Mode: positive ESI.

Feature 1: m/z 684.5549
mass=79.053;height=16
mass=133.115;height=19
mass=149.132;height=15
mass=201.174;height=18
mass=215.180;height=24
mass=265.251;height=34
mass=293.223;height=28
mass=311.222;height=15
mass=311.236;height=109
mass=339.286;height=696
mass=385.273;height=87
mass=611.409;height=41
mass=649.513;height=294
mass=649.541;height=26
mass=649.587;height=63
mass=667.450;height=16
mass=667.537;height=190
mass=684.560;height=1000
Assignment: Fragments are those of a diacylglycerol. Mass fits DG 18:1_22:6, C43H70O5, as [M+NH4]+. RT = 7.6 min.
Peak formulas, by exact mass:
  684.560: precursor
  385.273: C25H37O3+
  311.236: C22H31O+
  265.251: C18H33O+

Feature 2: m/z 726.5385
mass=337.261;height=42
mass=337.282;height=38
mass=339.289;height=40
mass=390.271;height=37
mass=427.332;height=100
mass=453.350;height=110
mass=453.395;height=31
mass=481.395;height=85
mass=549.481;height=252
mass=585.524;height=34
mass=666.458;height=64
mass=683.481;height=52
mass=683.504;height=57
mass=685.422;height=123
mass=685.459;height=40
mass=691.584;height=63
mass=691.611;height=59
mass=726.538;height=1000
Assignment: Lipid PE O-34:1 (C39H78NO7P, [M+Na]+); chains and positions are not fixed. Another ion of the same compound would help confirm this. RT = 7.6 min.
Peak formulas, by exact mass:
  726.538: precursor
  453.395: C28H53O4+
  453.350: C27H50O3P+

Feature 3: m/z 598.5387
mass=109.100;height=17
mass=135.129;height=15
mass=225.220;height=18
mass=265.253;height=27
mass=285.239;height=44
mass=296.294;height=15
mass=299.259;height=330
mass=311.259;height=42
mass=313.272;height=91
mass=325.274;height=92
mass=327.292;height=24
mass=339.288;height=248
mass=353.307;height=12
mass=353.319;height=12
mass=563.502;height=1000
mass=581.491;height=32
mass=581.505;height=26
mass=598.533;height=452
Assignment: [M+NH4]+ of DG 33:1, C36H68O5 (rule-based lipid annotation). RT = 7.7 min.
Peak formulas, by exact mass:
  598.533: precursor
  563.502: C36H67O4+
  339.288: C21H39O3+
  325.274: C20H37O3+
  313.272: C19H37O3+
  311.259: C19H35O3+
  299.259: C18H35O3+

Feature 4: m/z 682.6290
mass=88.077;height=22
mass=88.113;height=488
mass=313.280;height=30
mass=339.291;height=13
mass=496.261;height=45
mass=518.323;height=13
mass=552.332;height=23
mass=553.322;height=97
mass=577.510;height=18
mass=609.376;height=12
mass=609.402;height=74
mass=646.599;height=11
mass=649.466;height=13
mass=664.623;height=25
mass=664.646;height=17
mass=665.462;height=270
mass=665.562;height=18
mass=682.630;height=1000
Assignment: Likely formula C42H83NO5 ([M+H]+, ion C42H84NO5+). Likely class: Sphingolipids. RT = 8.0 min.
Peak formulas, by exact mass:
  682.630: precursor
  664.623: C42H82NO4+
  88.113: C5H14N+
  88.077: C4H10NO+

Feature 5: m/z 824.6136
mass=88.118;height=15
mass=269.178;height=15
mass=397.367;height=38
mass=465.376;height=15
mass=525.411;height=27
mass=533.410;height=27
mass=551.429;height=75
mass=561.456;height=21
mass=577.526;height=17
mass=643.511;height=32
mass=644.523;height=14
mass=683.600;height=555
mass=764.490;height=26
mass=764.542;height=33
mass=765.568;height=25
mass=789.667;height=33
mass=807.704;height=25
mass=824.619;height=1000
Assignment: Fragments are those of a phosphatidylethanolamine. Mass fits PE 42:4, C47H86NO8P, as [M+H]+. RT = 8.1 min.
Peak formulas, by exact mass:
  824.619: precursor
  683.600: C45H79O4+
  533.410: C33H58O3P+
  397.367: C25H49O3+

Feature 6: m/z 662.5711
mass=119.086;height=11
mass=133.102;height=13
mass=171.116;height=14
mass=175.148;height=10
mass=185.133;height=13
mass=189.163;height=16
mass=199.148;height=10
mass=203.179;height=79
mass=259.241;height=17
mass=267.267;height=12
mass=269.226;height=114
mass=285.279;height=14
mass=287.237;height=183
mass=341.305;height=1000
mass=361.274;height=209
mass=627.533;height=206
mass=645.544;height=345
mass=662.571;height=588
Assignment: Head-group and chain ions give diacylglycerol: DG 18:0_20:4, C41H72O5, [M+NH4]+. RT = 8.1 min.
Peak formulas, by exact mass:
  662.571: precursor
  645.544: C41H73O5+
  627.533: C41H71O4+
  361.274: C23H37O3+
  341.305: C21H41O3+
  287.237: C20H31O+
  269.226: C20H29+
  203.179: C15H23+

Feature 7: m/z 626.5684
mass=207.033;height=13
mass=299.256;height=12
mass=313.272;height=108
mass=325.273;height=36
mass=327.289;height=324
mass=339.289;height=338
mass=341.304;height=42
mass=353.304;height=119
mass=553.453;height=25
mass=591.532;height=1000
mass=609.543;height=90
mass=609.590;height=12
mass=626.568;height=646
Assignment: Lipid: DG 35:1 (C38H72O5, [M+NH4]+). Sum composition; the individual chains are not resolved. RT = 8.2 min.
Peak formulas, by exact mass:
  626.568: precursor
  609.543: C38H73O5+
  591.532: C38H71O4+
  353.304: C22H41O3+
  341.304: C21H41O3+
  339.289: C21H39O3+
  327.289: C20H39O3+
  313.272: C19H37O3+

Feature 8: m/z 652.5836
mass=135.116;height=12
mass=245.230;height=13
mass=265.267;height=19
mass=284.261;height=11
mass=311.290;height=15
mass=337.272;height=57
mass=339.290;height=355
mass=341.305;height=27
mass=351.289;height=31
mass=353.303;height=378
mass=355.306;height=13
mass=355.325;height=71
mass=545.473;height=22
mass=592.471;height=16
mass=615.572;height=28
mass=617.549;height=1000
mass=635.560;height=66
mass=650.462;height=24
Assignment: Fragments are those of a diacylglycerol. Mass fits DG 18:1_19:1, C40H74O5, as [M+NH4]+. RT = 8.4 min.
Peak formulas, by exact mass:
  635.560: C40H75O5+
  617.549: C40H73O4+
  353.303: C22H41O3+
  339.290: C21H39O3+
  337.272: C21H37O3+

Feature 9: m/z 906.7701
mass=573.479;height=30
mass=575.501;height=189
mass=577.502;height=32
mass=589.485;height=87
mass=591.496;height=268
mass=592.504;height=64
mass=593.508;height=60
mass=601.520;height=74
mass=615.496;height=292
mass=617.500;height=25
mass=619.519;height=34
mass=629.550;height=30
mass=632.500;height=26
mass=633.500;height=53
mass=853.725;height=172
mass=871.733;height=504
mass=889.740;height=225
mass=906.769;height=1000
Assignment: Ion formula probably C55H104NO8+. RT = 8.4 min.
Peak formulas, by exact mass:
  906.769: precursor
  871.733: C55H99O7+
  853.725: C55H97O6+
  633.500: C38H67NO6+•
  629.550: C41H73O4+
  601.520: C39H69O4+
  592.504: C37H68O5+•
  591.496: C37H67O5+
  589.485: C37H65O5+
  575.501: C37H67O4+

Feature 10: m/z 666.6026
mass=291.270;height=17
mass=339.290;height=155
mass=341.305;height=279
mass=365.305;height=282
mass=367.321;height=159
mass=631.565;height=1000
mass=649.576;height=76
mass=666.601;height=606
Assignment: [M+NH4]+ of DG 38:2, C41H76O5 (rule-based lipid annotation). RT = 8.6 min.
Peak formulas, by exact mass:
  666.601: precursor
  649.576: C41H77O5+
  631.565: C41H75O4+
  367.321: C23H43O3+
  365.305: C23H41O3+
  341.305: C21H41O3+
  339.290: C21H39O3+

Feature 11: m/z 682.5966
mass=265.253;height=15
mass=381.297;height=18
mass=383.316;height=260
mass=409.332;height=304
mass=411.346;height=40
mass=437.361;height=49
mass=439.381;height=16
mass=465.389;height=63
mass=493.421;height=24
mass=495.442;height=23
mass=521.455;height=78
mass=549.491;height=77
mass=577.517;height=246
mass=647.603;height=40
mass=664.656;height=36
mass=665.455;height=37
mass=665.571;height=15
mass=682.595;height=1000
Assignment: Ion formula C41H80NO6+; adduct and structure open. Likely class: Glycerolipids. RT = 8.9 min.
Peak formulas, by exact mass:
  682.595: precursor
  665.571: C41H77O6+
  577.517: C37H69O4+
  521.455: C33H61O4+
  495.442: C31H59O4+
  439.381: C27H51O4+
  437.361: C27H49O4+
  411.346: C25H47O4+
  409.332: C25H45O4+
  383.316: C23H43O4+
  381.297: C23H41O4+
  265.253: C18H33O+

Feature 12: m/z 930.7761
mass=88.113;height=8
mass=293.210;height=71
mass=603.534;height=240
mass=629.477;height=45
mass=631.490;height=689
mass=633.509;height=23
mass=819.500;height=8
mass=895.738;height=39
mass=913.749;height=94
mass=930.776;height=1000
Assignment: Ion formula probably C57H104NO8+. RT = 9.1 min.
Peak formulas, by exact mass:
  930.776: precursor
  913.749: C57H101O8+
  895.738: C57H99O7+
  631.490: C39H67O6+
  629.477: C39H65O6+
  603.534: C39H71O4+
  293.210: C18H29O3+

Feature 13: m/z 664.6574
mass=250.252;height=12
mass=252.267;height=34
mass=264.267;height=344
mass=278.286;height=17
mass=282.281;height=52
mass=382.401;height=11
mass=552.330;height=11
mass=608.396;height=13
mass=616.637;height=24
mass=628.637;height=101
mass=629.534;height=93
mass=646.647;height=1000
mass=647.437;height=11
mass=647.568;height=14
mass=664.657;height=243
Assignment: Cer 18:1;O2/25:0, C43H85NO3, [M+H]+; ceramide by its class-specific fragments. RT = 9.2 min.
Peak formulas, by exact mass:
  664.657: precursor
  646.647: C43H84NO2+
  628.637: C43H82NO+
  282.281: C18H36NO+
  264.267: C18H34N+

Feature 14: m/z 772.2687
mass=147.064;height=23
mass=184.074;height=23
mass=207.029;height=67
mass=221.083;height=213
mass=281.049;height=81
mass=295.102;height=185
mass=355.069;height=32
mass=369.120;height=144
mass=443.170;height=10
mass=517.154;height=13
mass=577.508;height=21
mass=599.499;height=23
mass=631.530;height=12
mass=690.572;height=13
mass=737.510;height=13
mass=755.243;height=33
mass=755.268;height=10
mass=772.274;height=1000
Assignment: Unassigned. RT = 9.2 min

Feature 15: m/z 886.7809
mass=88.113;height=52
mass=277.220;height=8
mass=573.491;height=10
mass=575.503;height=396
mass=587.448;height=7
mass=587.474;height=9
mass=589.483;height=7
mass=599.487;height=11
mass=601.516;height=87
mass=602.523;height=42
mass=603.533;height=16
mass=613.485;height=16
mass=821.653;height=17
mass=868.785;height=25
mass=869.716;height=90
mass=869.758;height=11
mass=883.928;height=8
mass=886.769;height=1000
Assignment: Ion formula C56H104NO6+; adduct and structure open. Likely class: Glycerolipids. RT = 9.8 min.
Peak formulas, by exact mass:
  603.533: C39H71O4+
  602.523: C39H70O4+•
  601.516: C39H69O4+
  575.503: C37H67O4+

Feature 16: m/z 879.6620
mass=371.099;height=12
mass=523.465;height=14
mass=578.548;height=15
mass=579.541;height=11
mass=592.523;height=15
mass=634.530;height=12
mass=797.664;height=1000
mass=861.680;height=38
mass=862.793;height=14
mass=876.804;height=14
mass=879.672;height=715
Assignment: Not annotated. RT = 9.9 min

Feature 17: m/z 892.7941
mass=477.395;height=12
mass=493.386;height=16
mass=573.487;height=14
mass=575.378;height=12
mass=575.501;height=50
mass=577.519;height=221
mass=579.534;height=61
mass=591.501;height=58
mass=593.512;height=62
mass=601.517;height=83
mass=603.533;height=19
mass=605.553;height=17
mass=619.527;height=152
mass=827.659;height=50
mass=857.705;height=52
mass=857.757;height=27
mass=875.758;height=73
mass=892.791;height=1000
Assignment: Likely formula C55H102O7 ([M+NH4]+, ion C55H106NO7+). RT = 10.0 min.
Peak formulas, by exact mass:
  892.791: precursor
  857.757: C55H101O6+
  619.527: C39H71O5+
  605.553: C39H73O4+
  603.533: C39H71O4+
  593.512: C37H69O5+
  591.501: C37H67O5+
  579.534: C37H71O4+
  577.519: C37H69O4+
  575.501: C37H67O4+
  493.386: C30H53O5+
  477.395: C30H53O4+

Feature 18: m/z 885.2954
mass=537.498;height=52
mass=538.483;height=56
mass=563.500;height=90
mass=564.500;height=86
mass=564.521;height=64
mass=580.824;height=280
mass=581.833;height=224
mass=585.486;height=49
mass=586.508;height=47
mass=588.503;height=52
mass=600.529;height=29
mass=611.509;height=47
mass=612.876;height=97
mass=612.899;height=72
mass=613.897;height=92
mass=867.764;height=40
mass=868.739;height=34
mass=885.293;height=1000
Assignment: Unknown. RT = 10.3 min

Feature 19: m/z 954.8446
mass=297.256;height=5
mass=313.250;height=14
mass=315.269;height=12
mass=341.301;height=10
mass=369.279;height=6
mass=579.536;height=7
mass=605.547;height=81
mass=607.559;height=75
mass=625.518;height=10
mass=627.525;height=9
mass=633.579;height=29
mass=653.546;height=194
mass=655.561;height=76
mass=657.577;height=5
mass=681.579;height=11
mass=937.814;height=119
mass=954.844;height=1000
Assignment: Ion formula C61H112NO6+; adduct and structure open. Likely class: Glycerolipids. RT = 10.8 min.
Peak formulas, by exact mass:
  954.844: precursor
  681.579: C45H77O4+
  653.546: C43H73O4+
  633.579: C41H77O4+
  625.518: C41H69O4+
  605.547: C39H73O4+
  315.269: C22H35O+

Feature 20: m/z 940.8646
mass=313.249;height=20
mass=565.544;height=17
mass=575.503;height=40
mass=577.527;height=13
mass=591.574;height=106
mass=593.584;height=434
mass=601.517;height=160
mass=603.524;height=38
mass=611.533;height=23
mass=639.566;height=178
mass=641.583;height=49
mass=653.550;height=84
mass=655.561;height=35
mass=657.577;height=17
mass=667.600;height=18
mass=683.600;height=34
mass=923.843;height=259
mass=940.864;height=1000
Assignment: Ion formula C61H114NO5+; adduct and structure open. Likely class: Glycerolipids. RT = 11.2 min.
Peak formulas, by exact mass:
  940.864: precursor
  923.843: C61H111O5+
  683.600: C45H79O4+
  667.600: C45H79O3+
  657.577: C43H77O4+
  641.583: C43H77O3+
  601.517: C39H69O4+
  593.584: C39H77O3+
  575.503: C37H67O4+

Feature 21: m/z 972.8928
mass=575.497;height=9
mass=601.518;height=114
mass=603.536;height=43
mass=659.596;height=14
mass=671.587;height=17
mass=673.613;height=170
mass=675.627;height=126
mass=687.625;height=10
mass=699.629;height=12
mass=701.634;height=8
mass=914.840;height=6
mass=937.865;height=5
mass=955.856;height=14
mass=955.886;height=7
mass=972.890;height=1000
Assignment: Level 3: TG 59:3 | C62H114O6 | [M+NH4]+. Sum composition; the individual chains are not resolved. RT = 11.3 min.
Peak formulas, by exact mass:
  972.890: precursor
  699.629: C46H83O4+
  687.625: C45H83O4+
  675.627: C44H83O4+
  673.613: C44H81O4+
  659.596: C43H79O4+
  603.536: C39H71O4+
  601.518: C39H69O4+

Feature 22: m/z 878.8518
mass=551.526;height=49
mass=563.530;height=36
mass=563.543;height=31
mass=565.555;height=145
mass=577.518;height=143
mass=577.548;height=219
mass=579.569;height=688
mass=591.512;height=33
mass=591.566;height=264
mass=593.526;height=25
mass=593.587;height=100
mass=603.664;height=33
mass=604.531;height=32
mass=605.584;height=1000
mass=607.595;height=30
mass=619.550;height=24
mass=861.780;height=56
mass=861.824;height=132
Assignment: Likely formula C56H108O5 ([M+NH4]+, ion C56H112NO5+). Likely class: Glycerolipids. RT = 11.4 min.
Peak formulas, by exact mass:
  861.824: C56H109O5+
  605.584: C40H77O3+
  593.587: C39H77O3+
  579.569: C38H75O3+
  565.555: C37H73O3+

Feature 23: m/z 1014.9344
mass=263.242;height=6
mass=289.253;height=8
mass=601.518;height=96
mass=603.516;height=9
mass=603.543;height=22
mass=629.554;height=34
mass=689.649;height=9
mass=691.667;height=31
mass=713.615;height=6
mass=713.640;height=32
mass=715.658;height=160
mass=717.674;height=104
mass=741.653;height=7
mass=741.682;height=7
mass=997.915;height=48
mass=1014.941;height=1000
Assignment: triacylglycerol; TG 62:3; C65H120O6; [M+NH4]+. RT = 11.7 min.
Peak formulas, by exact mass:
  1014.941: precursor
  997.915: C65H121O6+
  717.674: C47H89O4+
  715.658: C47H87O4+
  713.640: C47H85O4+
  601.518: C39H69O4+
  289.253: C20H33O+

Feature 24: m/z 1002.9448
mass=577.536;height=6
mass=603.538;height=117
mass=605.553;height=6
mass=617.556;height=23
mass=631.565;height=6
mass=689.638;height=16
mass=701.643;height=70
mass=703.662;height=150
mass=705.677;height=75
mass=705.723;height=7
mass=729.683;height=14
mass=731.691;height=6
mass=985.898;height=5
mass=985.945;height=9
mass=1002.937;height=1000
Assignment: Level 3: TG 61:2 | C64H120O6 | [M+NH4]+. RT = 11.8 min.
Peak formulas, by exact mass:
  1002.937: precursor
  731.691: C48H91O4+
  705.677: C46H89O4+
  703.662: C46H87O4+
  701.643: C46H85O4+
  631.565: C41H75O4+
  603.538: C39H71O4+

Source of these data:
Species: Homo sapiens
Study design: Obese subfertile women underwent a very low energy diet with liquid meal replacement or standard dietary counseling and education. Plasma was profiled before and after the intervention to assess metabolic effects of weight reduction.
Sample metadata: material: plasma
Project: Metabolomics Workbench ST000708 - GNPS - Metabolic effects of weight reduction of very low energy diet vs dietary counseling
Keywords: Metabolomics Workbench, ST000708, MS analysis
